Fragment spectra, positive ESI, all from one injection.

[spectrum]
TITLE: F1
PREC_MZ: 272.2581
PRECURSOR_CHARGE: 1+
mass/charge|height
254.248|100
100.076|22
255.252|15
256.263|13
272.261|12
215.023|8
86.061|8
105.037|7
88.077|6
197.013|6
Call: Fragment formulas: 254.248 C16H32NO+, 100.076 C5H10NO+, 86.061 C4H8NO+. C16H34NO2+; most likely C16H33NO2 as [M+H]+. No structure assigned. Eluted at 328 s.
Possible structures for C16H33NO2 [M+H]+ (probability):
CCCCCCCCCCCCN1CCOC(O)C1 (in silico), p=11%
other, p=89%

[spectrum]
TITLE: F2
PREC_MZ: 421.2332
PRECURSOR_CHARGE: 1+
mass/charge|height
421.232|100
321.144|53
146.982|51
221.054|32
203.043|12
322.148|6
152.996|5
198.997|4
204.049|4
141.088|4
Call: Fragments: 321.144 C12H27NaO6P+, 146.982 C2H5NaO4P+. Ion formula C18H39NaO7P+; adduct and structure open. Likely class: Organic phosphoric acids and derivatives. Eluted at 410 s.

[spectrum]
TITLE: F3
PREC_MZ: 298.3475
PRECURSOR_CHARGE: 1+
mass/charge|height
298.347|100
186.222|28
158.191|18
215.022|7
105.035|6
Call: Peaks explained: 186.222 C12H28N+, 158.191 C10H24N+. Ion formula C20H44N+; adduct and structure open. Likely class: Organonitrogen compounds. Eluted at 429 s.

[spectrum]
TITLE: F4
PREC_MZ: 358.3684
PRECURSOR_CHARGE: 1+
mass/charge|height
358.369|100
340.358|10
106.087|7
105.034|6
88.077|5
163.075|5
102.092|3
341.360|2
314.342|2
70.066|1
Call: Fragments: 340.358 C22H46NO+, 314.342 C20H44NO+. Ion formula C22H48NO2+; adduct and structure open. Eluted at 458 s.

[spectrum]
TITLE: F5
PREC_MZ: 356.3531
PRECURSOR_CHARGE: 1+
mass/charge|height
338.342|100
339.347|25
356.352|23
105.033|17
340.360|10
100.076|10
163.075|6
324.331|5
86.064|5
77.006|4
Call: Main product ions: 338.342 C22H44NO+, 100.076 C5H10NO+. C22H46NO2+; most likely C22H45NO2 as [M+H]+. No structure assigned. Eluted at 469 s.

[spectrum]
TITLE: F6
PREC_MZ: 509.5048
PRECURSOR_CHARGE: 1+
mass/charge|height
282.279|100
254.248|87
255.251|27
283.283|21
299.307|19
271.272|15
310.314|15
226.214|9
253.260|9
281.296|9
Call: Fragment formulas: 299.307 C18H39N2O+, 282.279 C18H36NO+, 254.248 C16H32NO+. C32H65N2O2+; most likely C32H64N2O2 as [M+H]+. No structure assigned. Likely class: Fatty Acyls. Eluted at 636 s.
Possible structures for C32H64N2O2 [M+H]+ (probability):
N-[2-(tetradecanoylamino)ethyl]hexadecanamide, CCCCCCCCCCCCCCCC(=O)NCCNC(=O)CCCCCCCCCCCCC, p=50%
other, p=50%

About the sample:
Acquired on: maXis
Method: C18 RP-UPLC maXis Impact positive mode
Run type: blank
